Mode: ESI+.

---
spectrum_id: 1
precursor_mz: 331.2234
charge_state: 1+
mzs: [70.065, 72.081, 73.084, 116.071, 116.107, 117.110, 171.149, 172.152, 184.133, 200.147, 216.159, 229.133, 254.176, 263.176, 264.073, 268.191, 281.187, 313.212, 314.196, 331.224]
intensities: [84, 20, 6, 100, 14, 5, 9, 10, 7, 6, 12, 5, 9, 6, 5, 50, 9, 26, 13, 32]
assignment: ["C4H8N+", "C4H10N+", null, "C5H10NO2+", "C6H14NO+", null, "C9H19N2O+", null, "C10H18NO2+", null, "C11H22NO3+", "C14H17N2O+", "C14H24NO3+ (C2H7NO2 lost)", "C15H23N2O2+ (CH8O3 lost)", null, "C15H26NO3+ (CH5NO2 lost)", null, "C16H29N2O4+ (H2O lost)", "C16H28NO5+ (NH3 lost)", "precursor"]
Ion C16H31N2O5+, likely [M+H]+ of C16H30N2O5; structure open. tR 2.6 min.
Possible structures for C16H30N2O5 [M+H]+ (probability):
NC(CCCNC(=O)CCCCCCCCCC(=O)O)C(=O)O (in silico), p=0.12
other, p=0.88

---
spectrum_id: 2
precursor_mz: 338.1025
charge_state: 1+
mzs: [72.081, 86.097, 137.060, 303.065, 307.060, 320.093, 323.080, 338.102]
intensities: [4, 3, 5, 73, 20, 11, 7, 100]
assignment: [null, null, "C8H9O2+", "C19H11O4+ (H2O + NH3 lost)", "C18H11O5+ (CH5N lost)", "C19H14NO4+ (H2O lost)", null, "precursor"]
The ion is C19H16NO5+. tR 3.0 min.
Possible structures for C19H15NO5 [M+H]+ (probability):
OC1Cc2cc3c(cc2C2=NCc4c(ccc5c4OCO5)C21)OCO3 (in silico), p=0.13
other, p=0.87

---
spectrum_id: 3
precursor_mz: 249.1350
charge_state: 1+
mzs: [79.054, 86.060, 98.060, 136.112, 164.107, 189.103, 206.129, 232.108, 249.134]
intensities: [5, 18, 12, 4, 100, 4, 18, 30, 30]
assignment: ["C6H7+", "C4H8NO+", "C5H8NO+", "C9H14N+", "C10H14NO+ (C2H3N3O lost)", "C11H13N2O+ (CH4N2O lost)", "C11H16N3O+ (HNCO lost)", "C12H14N3O2+ (NH3 lost)", "precursor"]
C12H17N4O2+ fits the precursor and fragments; [M+H]+ of C12H16N4O2. Structure not assigned. tR 2.6 min.

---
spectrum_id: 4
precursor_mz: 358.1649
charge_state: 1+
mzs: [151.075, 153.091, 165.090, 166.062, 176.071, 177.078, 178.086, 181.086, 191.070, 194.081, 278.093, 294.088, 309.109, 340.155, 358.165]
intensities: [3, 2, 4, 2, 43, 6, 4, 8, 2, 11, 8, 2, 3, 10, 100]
assignment: ["C9H11O2+", "C9H13O2+", "C10H13O2+", null, "C10H10NO2+", "C10H11NO2+•", "C10H12NO2+", "C10H13O3+", "C11H11O3+", "C10H12NO3+", "C18H14O3+•", null, null, "C20H22NO4+ (H2O lost)", "precursor"]
The ion is C20H24NO5+. tR 2.7 min.

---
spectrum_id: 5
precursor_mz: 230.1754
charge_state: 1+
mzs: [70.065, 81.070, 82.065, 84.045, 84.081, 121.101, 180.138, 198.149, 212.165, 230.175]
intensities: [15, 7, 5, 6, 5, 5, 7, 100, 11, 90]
assignment: ["C4H8N+", "C6H9+", "C5H8N+", "C4H6NO+", "C5H10N+", null, "C11H18NO+ (CH6O2 lost)", "C11H20NO2+ (CH4O lost)", "C12H22NO2+ (H2O lost)", "precursor"]
Ion C12H24NO3+, likely [M+H]+ of C12H23NO3; structure open. tR 3.0 min.

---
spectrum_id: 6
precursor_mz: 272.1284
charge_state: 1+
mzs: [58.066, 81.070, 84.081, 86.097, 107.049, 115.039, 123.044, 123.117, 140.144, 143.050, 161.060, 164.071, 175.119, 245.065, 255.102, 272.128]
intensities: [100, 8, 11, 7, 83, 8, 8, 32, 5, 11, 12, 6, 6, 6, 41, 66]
assignment: ["C3H8N+", "C6H9+", "C5H10N+", "C5H12N+", "C7H7O+", "C5H7O3+", "C7H7O2+", null, null, "C10H7O+", "C10H9O2+", "C9H10NO2+", null, null, "C16H15O3+ (NH3 lost)", "precursor"]
The ion is C16H18NO3+. tR 2.2 min.

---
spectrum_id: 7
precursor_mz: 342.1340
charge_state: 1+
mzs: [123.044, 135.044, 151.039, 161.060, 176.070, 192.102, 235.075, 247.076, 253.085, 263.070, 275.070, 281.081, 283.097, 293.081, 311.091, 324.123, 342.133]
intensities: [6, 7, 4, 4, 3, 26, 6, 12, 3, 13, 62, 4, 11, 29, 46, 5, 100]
assignment: ["C7H7O2+", "C8H7O2+", "C8H7O3+", "C10H9O2+", "C10H10NO2+", "C11H14NO2+", "C16H11O2+", "C17H11O2+ (C2H9NO3 lost)", "C16H13O3+ (C3H7NO2 lost)", "C17H11O3+ (C2H9NO2 lost)", "C18H11O3+ (CH9NO2 lost)", "C17H13O4+ (C2H7NO lost)", "C17H15O4+ (C2H5NO lost)", "C18H13O4+ (CH7NO lost)", "C18H15O5+ (CH5N lost)", "C19H18NO4+ (H2O lost)", "precursor"]
Ion C19H20NO5+, likely [M+H]+ of C19H19NO5; structure open. tR 2.9 min.
Possible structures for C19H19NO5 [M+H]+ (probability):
CN1Cc2c(ccc(O)c2O)C2C(O)Cc3cc4c(cc3C21)OCO4 (in silico), p=0.08
CN1Cc2c(ccc3c2OCO3)C2C(O)Cc3cc(O)c(O)cc3C21 (in silico), p=0.03
other, p=0.89

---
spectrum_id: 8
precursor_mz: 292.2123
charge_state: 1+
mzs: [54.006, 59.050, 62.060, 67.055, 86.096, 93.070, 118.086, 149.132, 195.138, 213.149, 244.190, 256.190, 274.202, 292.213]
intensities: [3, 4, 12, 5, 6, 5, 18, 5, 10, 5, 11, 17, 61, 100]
assignment: [null, "C3H7O+", "C2H8NO+", "C5H7+", "C5H12N+", "C7H9+", "C5H12NO2+", "C11H17+", "C12H19O2+ (C2H11NO3 lost)", "C12H21O3+ (C2H9NO2 lost)", "C13H26NO3+ (CH4O2 lost)", "C14H26NO3+ (2 H2O lost)", "C14H28NO4+ (H2O lost)", "precursor"]
The ion is C14H30NO5+. tR 2.3 min.

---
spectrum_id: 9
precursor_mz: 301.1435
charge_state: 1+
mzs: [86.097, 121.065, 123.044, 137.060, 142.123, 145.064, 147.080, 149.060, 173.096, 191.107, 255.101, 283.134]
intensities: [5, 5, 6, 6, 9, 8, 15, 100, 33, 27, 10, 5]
assignment: [null, "C8H9O+", "C7H7O2+", "C8H9O2+", null, "C10H9O+", "C10H11O+", "C9H9O2+", "C12H13O+", "C12H15O2+", "C16H15O3+ (C2H6O lost)", null]
The ion is C18H21O4+. tR 2.6 min.

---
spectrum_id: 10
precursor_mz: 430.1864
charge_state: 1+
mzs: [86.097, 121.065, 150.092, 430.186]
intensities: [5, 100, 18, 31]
assignment: ["C5H12N+", "C8H9O+", "C9H12NO+", "precursor"]
Formula C23H27NO7 ([M+H]+), rings plus double bonds: 11. No structure assigned. tR 2.4 min.

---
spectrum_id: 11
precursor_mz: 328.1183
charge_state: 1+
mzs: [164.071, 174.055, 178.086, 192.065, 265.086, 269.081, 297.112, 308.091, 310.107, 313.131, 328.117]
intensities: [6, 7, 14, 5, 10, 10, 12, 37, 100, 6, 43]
assignment: ["C9H10NO2+", "C10H8NO2+", "C10H12NO2+", "C10H10NO3+", "C17H13O3+ (CH5NO2 lost)", "C16H13O4+ (C2H5NO lost)", null, null, "C18H16NO4+ (H2O lost)", null, "precursor"]
The ion is C18H18NO5+. tR 2.5 min.

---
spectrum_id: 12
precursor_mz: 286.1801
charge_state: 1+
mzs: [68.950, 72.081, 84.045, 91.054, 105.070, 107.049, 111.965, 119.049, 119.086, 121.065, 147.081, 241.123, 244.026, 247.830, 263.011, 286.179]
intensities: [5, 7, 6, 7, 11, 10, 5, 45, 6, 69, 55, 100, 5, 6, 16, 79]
assignment: [null, "C4H10N+", "C4H6NO+", "C7H7+", "C8H9+", "C7H7O+", null, "C8H7O+", "C9H11+", "C8H9O+", "C10H11O+", "C16H17O2+ (C2H7N lost)", null, null, null, "precursor"]
The ion is C18H24NO2+. tR 2.9 min.

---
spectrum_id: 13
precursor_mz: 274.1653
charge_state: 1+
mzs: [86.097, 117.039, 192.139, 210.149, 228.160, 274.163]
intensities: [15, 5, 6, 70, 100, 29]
assignment: ["C5H12N+", null, "C12H18NO+ (CH6O4 lost)", "C12H20NO2+ (CH2O2 + H2O lost)", "C12H22NO3+ (CH2O2 lost)", "precursor"]
Ion C13H24NO5+, likely [M+H]+ of C13H23NO5; structure open. tR 2.3 min.

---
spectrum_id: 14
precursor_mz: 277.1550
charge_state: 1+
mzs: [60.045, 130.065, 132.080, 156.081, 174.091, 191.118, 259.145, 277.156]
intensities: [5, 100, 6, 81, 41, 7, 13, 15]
assignment: ["C2H6NO+", "C9H8N+", "C9H10N+", "C11H10N+", "C11H12NO+", "C11H15N2O+ (C4H6O2 lost)", "C15H19N2O2+ (H2O lost)", "precursor"]
Best ion formula, uncertain: C15H21N2O3+. tR 2.9 min.

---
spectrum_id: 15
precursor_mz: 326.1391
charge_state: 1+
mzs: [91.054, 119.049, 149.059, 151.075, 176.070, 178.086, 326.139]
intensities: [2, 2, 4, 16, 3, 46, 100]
assignment: ["C7H7+", "C8H7O+", "C9H9O2+", "C9H11O2+", "C10H10NO2+", "C10H12NO2+", "precursor"]
The ion is C19H20NO4+. tR 3.0 min.

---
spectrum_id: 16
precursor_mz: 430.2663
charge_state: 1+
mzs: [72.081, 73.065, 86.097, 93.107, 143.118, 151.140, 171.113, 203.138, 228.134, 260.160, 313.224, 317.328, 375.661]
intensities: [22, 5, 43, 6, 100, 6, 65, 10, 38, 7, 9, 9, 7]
assignment: ["C4H10N+", "C4H9O+", "C5H12N+", null, "C7H15N2O+", null, "C8H15N2O2+", "C9H19N2O3+", "C10H18N3O3+", "C11H22N3O4+", "C15H29N4O3+", null, null]
Ion C19H36N5O6+, likely [M+H]+ of C19H35N5O6; structure open. tR 2.2 min.

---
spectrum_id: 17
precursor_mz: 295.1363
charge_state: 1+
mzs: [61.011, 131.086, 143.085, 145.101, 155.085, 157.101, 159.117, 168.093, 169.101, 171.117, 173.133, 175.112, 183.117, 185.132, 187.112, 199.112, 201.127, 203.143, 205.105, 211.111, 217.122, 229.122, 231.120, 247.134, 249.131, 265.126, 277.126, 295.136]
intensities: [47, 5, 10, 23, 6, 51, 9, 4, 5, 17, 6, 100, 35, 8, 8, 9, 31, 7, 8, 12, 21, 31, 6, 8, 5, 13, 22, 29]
assignment: ["C2H5S+", null, "C11H11+", null, "C12H11+", "C12H13+", "C12H15+", null, "C13H13+", "C13H15+", "C13H17+", "C12H15O+", "C14H15+", "C14H17+", "C13H15O+", "C14H15O+ (C2H8O2S lost)", "C14H17O+ (C2H6O2S lost)", "C14H19O+ (C2H4O2S lost)", "C13H17S+ (C3H6O3 lost)", "C15H15O+ (CH8O2S lost)", "C14H17O2+ (C2H6OS lost)", "C15H17O2+ (CH6OS lost)", "C15H19S+ (CH2O2 + H2O lost)", "C15H19O3+ (CH4S lost)", "C15H21OS+ (CH2O2 lost)", "C15H21O2S+ (CH2O lost)", "C16H21O2S+ (H2O lost)", "precursor"]
The ion is C16H23O3S+. tR 2.8 min.

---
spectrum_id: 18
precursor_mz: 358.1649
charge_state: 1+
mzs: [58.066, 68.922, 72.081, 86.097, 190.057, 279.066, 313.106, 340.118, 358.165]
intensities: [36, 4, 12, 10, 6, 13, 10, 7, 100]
assignment: ["C3H8N+", null, "C4H10N+", "C5H12N+", null, null, "C18H17O5+ (C2H7N lost)", null, "precursor"]
The ion is C20H24NO5+. tR 2.3 min.

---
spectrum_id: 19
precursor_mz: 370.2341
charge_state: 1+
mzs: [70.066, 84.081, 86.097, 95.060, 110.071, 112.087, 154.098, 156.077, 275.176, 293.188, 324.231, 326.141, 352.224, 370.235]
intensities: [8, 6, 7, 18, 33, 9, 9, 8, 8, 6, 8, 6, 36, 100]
assignment: ["C4H8N+", "C5H10N+", "C5H12N+", "C5H7N2+", "C5H8N3+", "C5H10N3+", "C7H12N3O+", "C6H10N3O2+", "C16H23N2O2+ (C2H9NO3 lost)", null, null, null, "C18H30N3O4+ (H2O lost)", "precursor"]
Best ion formula, uncertain: C18H32N3O5+. tR 2.6 min.

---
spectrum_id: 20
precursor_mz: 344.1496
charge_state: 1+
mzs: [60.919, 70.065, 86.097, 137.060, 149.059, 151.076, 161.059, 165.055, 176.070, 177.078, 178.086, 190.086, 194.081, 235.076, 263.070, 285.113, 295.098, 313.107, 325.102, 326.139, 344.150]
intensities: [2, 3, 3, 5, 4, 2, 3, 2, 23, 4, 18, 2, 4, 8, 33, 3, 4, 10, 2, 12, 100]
assignment: [null, "C4H8N+", "C5H12N+", "C8H9O2+", "C9H9O2+", "C9H11O2+", "C10H9O2+", "C9H9O3+", "C10H10NO2+", "C10H11NO2+•", "C10H12NO2+", "C11H12NO2+", "C10H12NO3+", "C16H11O2+", "C17H11O3+ (C2H11NO2 lost)", "C17H17O4+ (C2H5NO lost)", null, "C18H17O5+ (CH5N lost)", null, "C19H20NO4+ (H2O lost)", "precursor"]
The ion is C19H22NO5+. tR 2.4 min.

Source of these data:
Source given for the study: environmental samples
Mass spectrometer: Q Exactive
Sample: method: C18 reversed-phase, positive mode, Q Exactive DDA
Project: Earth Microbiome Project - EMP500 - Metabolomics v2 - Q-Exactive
